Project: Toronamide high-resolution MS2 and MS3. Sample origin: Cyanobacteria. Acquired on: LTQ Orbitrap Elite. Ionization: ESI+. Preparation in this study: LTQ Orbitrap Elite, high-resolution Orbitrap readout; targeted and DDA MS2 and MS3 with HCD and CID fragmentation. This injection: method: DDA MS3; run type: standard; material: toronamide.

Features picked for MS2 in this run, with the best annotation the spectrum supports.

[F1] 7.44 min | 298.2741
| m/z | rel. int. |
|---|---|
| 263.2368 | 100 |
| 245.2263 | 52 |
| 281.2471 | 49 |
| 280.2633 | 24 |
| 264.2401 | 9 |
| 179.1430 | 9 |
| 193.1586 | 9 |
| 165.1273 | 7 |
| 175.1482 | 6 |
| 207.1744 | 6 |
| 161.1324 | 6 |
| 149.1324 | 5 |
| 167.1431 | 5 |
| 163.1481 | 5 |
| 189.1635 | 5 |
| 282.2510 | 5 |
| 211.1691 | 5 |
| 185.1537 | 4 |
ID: The ion is C18H36NO2+. Class: Fatty Acyls. (p = 1.00).
Peak assignments: m/z 281.2471 C18H33O2+ (loss of NH3); m/z 280.2633 C18H34NO+ (loss of H2O); m/z 263.2368 C18H31O+ (loss of H2O + NH3); m/z 245.2263 C18H29+ (loss of 2 H2O + NH3); m/z 211.1691 C13H23O2+ (loss of C5H13N); m/z 185.1537 C11H21O2+; m/z 167.1431 C11H19O+; m/z 163.1481 C12H19+; m/z 161.1324 C12H17+; m/z 149.1324 C11H17+
Structure candidates for C18H35NO2 [M+H]+, most likely first: CCCCCCCCCC(=O)CCCCCCCC(N)=O (in silico), p=0.13; 10-oxooctadecanamide, CCCCCCCCC(=O)CCCCCCCCC(N)=O, p=0.03; none of these, p=0.84

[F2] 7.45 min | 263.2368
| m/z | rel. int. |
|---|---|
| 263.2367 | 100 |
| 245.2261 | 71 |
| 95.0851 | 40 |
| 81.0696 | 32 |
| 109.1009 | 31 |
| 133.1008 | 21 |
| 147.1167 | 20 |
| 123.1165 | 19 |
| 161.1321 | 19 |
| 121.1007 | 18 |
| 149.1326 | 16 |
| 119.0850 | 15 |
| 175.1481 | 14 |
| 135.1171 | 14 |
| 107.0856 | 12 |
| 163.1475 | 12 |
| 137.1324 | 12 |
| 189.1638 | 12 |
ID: The ion is C18H31O+. (p = 1.00) Co-elutes with F1, which gives this ion as a fragment: possibly formed in the source.
Peak assignments: m/z 263.2367 C18H31O+ (precursor); m/z 245.2261 C18H29+ (loss of H2O); m/z 189.1638 C14H21+ (loss of C4H10O); m/z 175.1481 C13H19+ (loss of C5H12O); m/z 163.1475 C12H19+; m/z 161.1321 C12H17+; m/z 149.1326 C11H17+; m/z 147.1167 C11H15+; m/z 137.1324 C10H17+; m/z 135.1171 C10H15+; m/z 133.1008 C10H13+; m/z 123.1165 C9H15+; m/z 121.1007 C9H13+; m/z 119.0850 C9H11+; m/z 109.1009 C8H13+; m/z 107.0856 C8H11+; m/z 95.0851 C7H11+; m/z 81.0696 C6H9+

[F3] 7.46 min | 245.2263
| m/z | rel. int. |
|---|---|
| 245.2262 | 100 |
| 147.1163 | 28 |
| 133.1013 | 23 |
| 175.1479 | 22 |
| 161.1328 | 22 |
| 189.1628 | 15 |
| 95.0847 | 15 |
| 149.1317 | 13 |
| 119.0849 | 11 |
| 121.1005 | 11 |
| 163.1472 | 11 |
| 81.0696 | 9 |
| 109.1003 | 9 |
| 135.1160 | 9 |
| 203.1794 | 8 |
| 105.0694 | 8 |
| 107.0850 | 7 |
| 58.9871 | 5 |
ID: The ion is C18H29+. (p = 1.00).
Peak assignments: m/z 245.2262 C18H29+ (precursor); m/z 203.1794 C15H23+ (loss of C3H6); m/z 189.1628 C14H21+ (loss of C4H8); m/z 175.1479 C13H19+ (loss of C5H10); m/z 163.1472 C12H19+ (loss of C6H10); m/z 161.1328 C12H17+ (loss of C6H12); m/z 149.1317 C11H17+ (loss of C7H12); m/z 147.1163 C11H15+ (loss of C7H14); m/z 135.1160 C10H15+; m/z 133.1013 C10H13+; m/z 121.1005 C9H13+; m/z 119.0849 C9H11+; m/z 109.1003 C8H13+; m/z 107.0850 C8H11+; m/z 105.0694 C8H9+; m/z 95.0847 C7H11+; m/z 81.0696 C6H9+
Structure candidates for C18H30O [M+H-H2O]+, most likely first: octadeca-7,9,12,15-tetraen-6-ol, CCC=CCC=CCC=CC=CC(O)CCCCC, p=0.44; octadeca-3,6,10,12-tetraen-9-ol, CCC=CCC=CCC(O)C=CC=CCCCCC, p=0.06; octadeca-4,6,9,12-tetraen-3-ol, CCCCCC=CCC=CCC=CC=CC(O)CC, p=0.04; none of these, p=0.46

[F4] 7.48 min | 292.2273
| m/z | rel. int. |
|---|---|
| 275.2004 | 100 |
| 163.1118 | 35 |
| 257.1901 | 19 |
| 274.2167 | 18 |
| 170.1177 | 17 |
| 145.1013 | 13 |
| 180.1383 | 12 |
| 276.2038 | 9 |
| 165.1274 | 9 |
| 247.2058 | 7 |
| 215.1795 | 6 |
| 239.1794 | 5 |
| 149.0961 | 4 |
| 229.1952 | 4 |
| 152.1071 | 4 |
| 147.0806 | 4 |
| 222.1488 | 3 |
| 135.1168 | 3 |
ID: The ion is C18H30NO2+. (p = 1.00).
Peak assignments: m/z 275.2004 C18H27O2+ (loss of NH3); m/z 274.2167 C18H28NO+ (loss of H2O); m/z 257.1901 C18H25O+ (loss of H2O + NH3); m/z 247.2058 C17H27O+ (loss of CH3NO); m/z 239.1794 C18H23+ (loss of 2 H2O + NH3); m/z 229.1952 C17H25+ (loss of CH5NO2); m/z 215.1795 C16H23+ (loss of C2H7NO2); m/z 180.1383 C11H18NO+; m/z 170.1177 C9H16NO2+; m/z 165.1274 C11H17O+; m/z 163.1118 C11H15O+; m/z 149.0961 C10H13O+; m/z 145.1013 C11H13+

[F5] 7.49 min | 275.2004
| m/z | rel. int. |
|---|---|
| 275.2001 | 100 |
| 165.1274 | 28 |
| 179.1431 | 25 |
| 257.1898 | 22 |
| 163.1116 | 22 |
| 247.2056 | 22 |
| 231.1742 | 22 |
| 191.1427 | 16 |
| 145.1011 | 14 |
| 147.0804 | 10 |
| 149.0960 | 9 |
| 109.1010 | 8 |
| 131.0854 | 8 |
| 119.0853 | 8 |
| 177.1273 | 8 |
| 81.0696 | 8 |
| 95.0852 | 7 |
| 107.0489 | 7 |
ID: The ion is C18H27O2+. (p = 0.99) Possibly an in-source product of F4.
Peak assignments: m/z 275.2001 C18H27O2+ (precursor); m/z 257.1898 C18H25O+ (loss of H2O); m/z 247.2056 C17H27O+ (loss of CO); m/z 231.1742 C16H23O+ (loss of C2H4O); m/z 191.1427 C13H19O+ (loss of C5H8O); m/z 179.1431 C12H19O+ (loss of C6H8O); m/z 177.1273 C12H17O+ (loss of C6H10O); m/z 165.1274 C11H17O+; m/z 163.1116 C11H15O+; m/z 149.0960 C10H13O+; m/z 147.0804 C10H11O+; m/z 145.1011 C11H13+; m/z 131.0854 C10H11+; m/z 119.0853 C9H11+; m/z 109.1010 C8H13+; m/z 107.0489 C7H7O+; m/z 95.0852 C7H11+; m/z 81.0696 C6H9+

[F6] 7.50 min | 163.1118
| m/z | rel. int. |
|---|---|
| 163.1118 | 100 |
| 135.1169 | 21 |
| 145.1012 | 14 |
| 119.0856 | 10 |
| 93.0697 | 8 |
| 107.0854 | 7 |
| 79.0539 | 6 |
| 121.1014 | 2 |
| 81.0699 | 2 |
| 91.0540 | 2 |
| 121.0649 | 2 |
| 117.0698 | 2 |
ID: The ion is C11H15O+. (p = 1.00).
Peak assignments: m/z 163.1118 C11H15O+ (precursor); m/z 145.1012 C11H13+ (loss of H2O); m/z 135.1169 C10H15+ (loss of CO); m/z 121.1014 C9H13+ (loss of C2H2O); m/z 121.0649 C8H9O+ (loss of C3H6); m/z 119.0856 C9H11+ (loss of C2H4O); m/z 117.0698 C9H9+ (loss of C2H6O); m/z 107.0854 C8H11+ (loss of C3H4O); m/z 93.0697 C7H9+ (loss of C4H6O); m/z 91.0540 C7H7+ (loss of C4H8O); m/z 81.0699 C6H9+ (loss of C5H6O); m/z 79.0539 C6H7+ (loss of C5H8O)

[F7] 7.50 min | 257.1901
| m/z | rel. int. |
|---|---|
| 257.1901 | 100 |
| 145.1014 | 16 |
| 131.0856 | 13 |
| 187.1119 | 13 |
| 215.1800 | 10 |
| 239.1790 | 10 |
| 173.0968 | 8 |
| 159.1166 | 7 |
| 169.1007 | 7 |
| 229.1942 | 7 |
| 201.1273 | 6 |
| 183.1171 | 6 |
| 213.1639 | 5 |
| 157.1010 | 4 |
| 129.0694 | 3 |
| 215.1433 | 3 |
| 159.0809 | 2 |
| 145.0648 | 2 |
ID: The ion is C18H25O+. (p = 1.00).
Peak assignments: m/z 257.1901 C18H25O+ (precursor); m/z 239.1790 C18H23+ (loss of H2O); m/z 229.1942 C17H25+ (loss of CO); m/z 215.1800 C16H23+ (loss of C2H2O); m/z 215.1433 C15H19O+ (loss of C3H6); m/z 213.1639 C16H21+ (loss of C2H4O); m/z 201.1273 C14H17O+ (loss of C4H8); m/z 187.1119 C13H15O+ (loss of C5H10); m/z 183.1171 C14H15+ (loss of C4H10O); m/z 173.0968 C12H13O+ (loss of C6H12); m/z 169.1007 C13H13+ (loss of C5H12O); m/z 159.1166 C12H15+ (loss of C6H10O); m/z 159.0809 C11H11O+ (loss of C7H14); m/z 157.1010 C12H13+; m/z 145.1014 C11H13+; m/z 145.0648 C10H9O+; m/z 131.0856 C10H11+; m/z 129.0694 C10H9+

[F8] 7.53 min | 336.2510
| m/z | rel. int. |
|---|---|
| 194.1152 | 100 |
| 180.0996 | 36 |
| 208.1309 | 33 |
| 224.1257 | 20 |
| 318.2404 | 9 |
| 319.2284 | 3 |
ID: The ion is C18H35NNaO3+. This ion alone may not settle the call. (p = 0.97).
Peak assignments: m/z 318.2404 C18H33NNaO2+ (loss of H2O); m/z 224.1257 C10H19NNaO3+; m/z 208.1309 C10H19NNaO2+; m/z 194.1152 C9H17NNaO2+; m/z 180.0996 C8H15NNaO2+

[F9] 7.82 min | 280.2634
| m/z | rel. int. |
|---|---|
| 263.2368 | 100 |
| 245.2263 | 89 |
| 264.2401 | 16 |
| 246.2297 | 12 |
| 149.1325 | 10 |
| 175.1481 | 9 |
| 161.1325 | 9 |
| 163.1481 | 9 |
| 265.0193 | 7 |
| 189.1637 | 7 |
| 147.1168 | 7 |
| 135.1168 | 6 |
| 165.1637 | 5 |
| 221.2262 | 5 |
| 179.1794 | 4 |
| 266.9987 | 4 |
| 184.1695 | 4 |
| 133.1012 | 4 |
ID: The ion is C18H34NO+. (p = 1.00).
Peak assignments: m/z 263.2368 C18H31O+ (loss of NH3); m/z 245.2263 C18H29+ (loss of H2O + NH3); m/z 221.2262 C16H29+ (loss of C2H5NO); m/z 179.1794 C13H23+; m/z 165.1637 C12H21+; m/z 163.1481 C12H19+; m/z 149.1325 C11H17+; m/z 147.1168 C11H15+; m/z 135.1168 C10H15+

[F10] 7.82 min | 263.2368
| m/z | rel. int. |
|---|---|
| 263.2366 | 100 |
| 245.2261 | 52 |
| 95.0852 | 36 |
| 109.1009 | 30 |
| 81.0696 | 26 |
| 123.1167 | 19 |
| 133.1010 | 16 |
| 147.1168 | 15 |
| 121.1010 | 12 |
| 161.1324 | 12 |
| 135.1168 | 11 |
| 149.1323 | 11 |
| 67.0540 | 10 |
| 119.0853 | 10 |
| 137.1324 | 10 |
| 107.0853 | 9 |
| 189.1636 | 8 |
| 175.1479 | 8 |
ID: The ion is C18H31O+. (p = 1.00) Possibly an in-source product of F9.
Peak assignments: m/z 263.2366 C18H31O+ (precursor); m/z 245.2261 C18H29+ (loss of H2O); m/z 189.1636 C14H21+ (loss of C4H10O); m/z 175.1479 C13H19+ (loss of C5H12O); m/z 161.1324 C12H17+; m/z 149.1323 C11H17+; m/z 147.1168 C11H15+; m/z 137.1324 C10H17+; m/z 135.1168 C10H15+; m/z 133.1010 C10H13+; m/z 123.1167 C9H15+; m/z 121.1010 C9H13+; m/z 119.0853 C9H11+; m/z 109.1009 C8H13+; m/z 107.0853 C8H11+; m/z 95.0852 C7H11+; m/z 81.0696 C6H9+; m/z 67.0540 C5H7+

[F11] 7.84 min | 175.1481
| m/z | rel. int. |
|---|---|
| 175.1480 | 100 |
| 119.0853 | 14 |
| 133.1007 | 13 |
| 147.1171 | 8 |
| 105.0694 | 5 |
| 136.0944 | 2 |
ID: The ion is C13H19+. (p = 0.99).
Peak assignments: m/z 175.1480 C13H19+ (precursor); m/z 147.1171 C11H15+ (loss of C2H4); m/z 133.1007 C10H13+ (loss of C3H6); m/z 119.0853 C9H11+ (loss of C4H8); m/z 105.0694 C8H9+ (loss of C5H10)

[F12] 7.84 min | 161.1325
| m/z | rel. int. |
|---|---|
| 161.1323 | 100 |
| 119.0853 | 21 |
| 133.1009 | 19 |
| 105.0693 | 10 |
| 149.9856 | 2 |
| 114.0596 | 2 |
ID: The ion is C12H17+. (p = 1.00).
Peak assignments: m/z 161.1323 C12H17+ (precursor); m/z 133.1009 C10H13+ (loss of C2H4); m/z 119.0853 C9H11+ (loss of C3H6); m/z 105.0693 C8H9+ (loss of C4H8)

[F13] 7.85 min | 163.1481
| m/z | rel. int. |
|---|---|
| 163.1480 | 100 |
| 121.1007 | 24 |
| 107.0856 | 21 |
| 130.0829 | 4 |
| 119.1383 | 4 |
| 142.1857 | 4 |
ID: The ion is C12H19+. (p = 0.99).
Peak assignments: m/z 163.1480 C12H19+ (precursor); m/z 121.1007 C9H13+ (loss of C3H6); m/z 107.0856 C8H11+ (loss of C4H8)

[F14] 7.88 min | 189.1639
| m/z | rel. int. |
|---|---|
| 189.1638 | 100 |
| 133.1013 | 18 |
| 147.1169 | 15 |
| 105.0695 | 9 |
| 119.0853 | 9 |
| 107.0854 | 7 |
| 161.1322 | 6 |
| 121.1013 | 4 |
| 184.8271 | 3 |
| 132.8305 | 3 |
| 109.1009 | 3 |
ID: The ion is C14H21+. (p = 1.00).
Peak assignments: m/z 189.1638 C14H21+ (precursor); m/z 161.1322 C12H17+ (loss of C2H4); m/z 147.1169 C11H15+ (loss of C3H6); m/z 133.1013 C10H13+ (loss of C4H8); m/z 121.1013 C9H13+ (loss of C5H8); m/z 119.0853 C9H11+ (loss of C5H10); m/z 109.1009 C8H13+ (loss of C6H8); m/z 107.0854 C8H11+ (loss of C6H10); m/z 105.0695 C8H9+ (loss of C6H12)

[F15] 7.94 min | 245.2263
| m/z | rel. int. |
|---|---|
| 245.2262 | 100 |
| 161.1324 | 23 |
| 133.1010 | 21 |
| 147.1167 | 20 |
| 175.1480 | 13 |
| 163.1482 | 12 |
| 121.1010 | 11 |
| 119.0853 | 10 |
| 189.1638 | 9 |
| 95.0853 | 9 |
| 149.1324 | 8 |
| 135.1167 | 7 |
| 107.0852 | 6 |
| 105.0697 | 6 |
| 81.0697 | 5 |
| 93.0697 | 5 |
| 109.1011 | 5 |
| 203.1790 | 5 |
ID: The ion is C18H29+. (p = 1.00).
Peak assignments: m/z 245.2262 C18H29+ (precursor); m/z 203.1790 C15H23+ (loss of C3H6); m/z 189.1638 C14H21+ (loss of C4H8); m/z 175.1480 C13H19+ (loss of C5H10); m/z 163.1482 C12H19+ (loss of C6H10); m/z 161.1324 C12H17+ (loss of C6H12); m/z 149.1324 C11H17+ (loss of C7H12); m/z 147.1167 C11H15+ (loss of C7H14); m/z 135.1167 C10H15+; m/z 133.1010 C10H13+; m/z 121.1010 C9H13+; m/z 119.0853 C9H11+; m/z 109.1011 C8H13+; m/z 107.0852 C8H11+; m/z 105.0697 C8H9+; m/z 95.0853 C7H11+; m/z 93.0697 C7H9+; m/z 81.0697 C6H9+

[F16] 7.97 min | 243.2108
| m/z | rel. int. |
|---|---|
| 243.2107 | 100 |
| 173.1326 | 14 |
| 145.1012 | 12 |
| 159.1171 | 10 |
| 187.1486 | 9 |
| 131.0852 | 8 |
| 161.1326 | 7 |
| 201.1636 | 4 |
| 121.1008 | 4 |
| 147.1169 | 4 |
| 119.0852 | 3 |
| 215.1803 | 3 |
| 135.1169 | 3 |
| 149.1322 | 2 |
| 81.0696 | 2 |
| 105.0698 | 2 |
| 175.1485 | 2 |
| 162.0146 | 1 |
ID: The ion is C18H27+. (p = 1.00).
Peak assignments: m/z 243.2107 C18H27+ (precursor); m/z 201.1636 C15H21+ (loss of C3H6); m/z 187.1486 C14H19+ (loss of C4H8); m/z 175.1485 C13H19+ (loss of C5H8); m/z 173.1326 C13H17+ (loss of C5H10); m/z 161.1326 C12H17+ (loss of C6H10); m/z 159.1171 C12H15+ (loss of C6H12); m/z 149.1322 C11H17+ (loss of C7H10); m/z 147.1169 C11H15+ (loss of C7H12); m/z 145.1012 C11H13+ (loss of C7H14); m/z 135.1169 C10H15+; m/z 131.0852 C10H11+; m/z 121.1008 C9H13+; m/z 119.0852 C9H11+; m/z 105.0698 C8H9+; m/z 81.0696 C6H9+
Structure candidates for C18H28O [M+H-H2O]+, most likely first: CCC=CCC=CCC=CC=CC(O)CC=CCC (in silico), p=0.04; CCC=CCC=CC=CC(O)CC=CCC=CCC (in silico), p=0.03; CCC=CCC=CCC=CCC=CC=CC(O)CC (in silico), p=0.03; none of these, p=0.90

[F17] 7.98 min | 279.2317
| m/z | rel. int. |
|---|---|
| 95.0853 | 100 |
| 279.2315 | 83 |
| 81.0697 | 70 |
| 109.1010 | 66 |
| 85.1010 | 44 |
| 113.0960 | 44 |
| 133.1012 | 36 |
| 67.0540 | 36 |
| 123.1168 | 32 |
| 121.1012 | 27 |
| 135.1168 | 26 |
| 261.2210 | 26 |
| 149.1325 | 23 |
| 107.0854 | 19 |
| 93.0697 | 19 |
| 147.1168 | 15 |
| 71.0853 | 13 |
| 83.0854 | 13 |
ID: The ion is C18H31O2+. (p = 1.00).
Peak assignments: m/z 279.2315 C18H31O2+ (precursor); m/z 261.2210 C18H29O+ (loss of H2O); m/z 149.1325 C11H17+; m/z 147.1168 C11H15+; m/z 135.1168 C10H15+; m/z 133.1012 C10H13+; m/z 123.1168 C9H15+; m/z 121.1012 C9H13+; m/z 113.0960 C7H13O+; m/z 109.1010 C8H13+; m/z 107.0854 C8H11+; m/z 95.0853 C7H11+; m/z 93.0697 C7H9+; m/z 85.1010 C6H13+; m/z 83.0854 C6H11+; m/z 81.0697 C6H9+; m/z 71.0853 C5H11+; m/z 67.0540 C5H7+

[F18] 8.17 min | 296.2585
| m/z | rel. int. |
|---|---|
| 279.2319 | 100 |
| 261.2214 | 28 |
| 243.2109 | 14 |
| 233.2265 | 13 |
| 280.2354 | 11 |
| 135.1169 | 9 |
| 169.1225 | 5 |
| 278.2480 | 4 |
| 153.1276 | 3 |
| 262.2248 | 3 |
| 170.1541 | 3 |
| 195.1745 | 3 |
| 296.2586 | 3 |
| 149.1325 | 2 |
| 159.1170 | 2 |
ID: The ion is C18H34NO2+. (p = 0.99).
Peak assignments: m/z 296.2586 C18H34NO2+ (precursor); m/z 279.2319 C18H31O2+ (loss of NH3); m/z 261.2214 C18H29O+ (loss of H2O + NH3); m/z 243.2109 C18H27+ (loss of 2 H2O + NH3); m/z 233.2265 C17H29+ (loss of CH5NO2); m/z 169.1225 C10H17O2+; m/z 135.1169 C10H15+

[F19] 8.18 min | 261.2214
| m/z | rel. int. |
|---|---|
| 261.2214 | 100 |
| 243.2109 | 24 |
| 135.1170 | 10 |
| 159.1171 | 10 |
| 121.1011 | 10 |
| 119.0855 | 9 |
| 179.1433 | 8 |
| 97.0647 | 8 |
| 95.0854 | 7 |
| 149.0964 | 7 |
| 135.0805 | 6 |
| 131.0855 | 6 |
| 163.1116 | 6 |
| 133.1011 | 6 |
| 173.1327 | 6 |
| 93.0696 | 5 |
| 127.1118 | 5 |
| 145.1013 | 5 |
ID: The ion is C18H29O+. Class: Fatty Acyls. (p = 1.00) Co-elutes with F18, which gives this ion as a fragment: possibly formed in the source.
Peak assignments: m/z 261.2214 C18H29O+ (precursor); m/z 243.2109 C18H27+ (loss of H2O); m/z 179.1433 C12H19O+ (loss of C6H10); m/z 173.1327 C13H17+ (loss of C5H12O); m/z 163.1116 C11H15O+ (loss of C7H14); m/z 159.1171 C12H15+; m/z 149.0964 C10H13O+; m/z 145.1013 C11H13+; m/z 135.1170 C10H15+; m/z 135.0805 C9H11O+; m/z 133.1011 C10H13+; m/z 131.0855 C10H11+; m/z 127.1118 C8H15O+; m/z 121.1011 C9H13+; m/z 119.0855 C9H11+; m/z 97.0647 C6H9O+; m/z 95.0854 C7H11+; m/z 93.0696 C7H9+

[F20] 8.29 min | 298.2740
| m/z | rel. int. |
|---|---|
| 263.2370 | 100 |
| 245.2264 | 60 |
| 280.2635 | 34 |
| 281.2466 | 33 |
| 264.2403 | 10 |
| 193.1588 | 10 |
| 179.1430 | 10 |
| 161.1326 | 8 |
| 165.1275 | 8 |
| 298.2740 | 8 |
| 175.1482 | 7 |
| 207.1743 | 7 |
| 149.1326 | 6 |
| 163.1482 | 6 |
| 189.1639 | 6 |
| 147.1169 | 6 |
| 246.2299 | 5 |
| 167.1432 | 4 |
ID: The ion is C18H36NO2+. Class: Fatty Acyls. (p = 1.00).
Peak assignments: m/z 298.2740 C18H36NO2+ (precursor); m/z 281.2466 C18H33O2+ (loss of NH3); m/z 280.2635 C18H34NO+ (loss of H2O); m/z 263.2370 C18H31O+ (loss of H2O + NH3); m/z 245.2264 C18H29+ (loss of 2 H2O + NH3); m/z 167.1432 C11H19O+; m/z 163.1482 C12H19+; m/z 161.1326 C12H17+; m/z 149.1326 C11H17+; m/z 147.1169 C11H15+
Structure candidates for C18H35NO2 [M+H]+, most likely first: CCCCCCCCCC(=O)CCCCCCCC(N)=O (in silico), p=0.13; 10-oxooctadecanamide, CCCCCCCCC(=O)CCCCCCCCC(N)=O, p=0.03; none of these, p=0.84
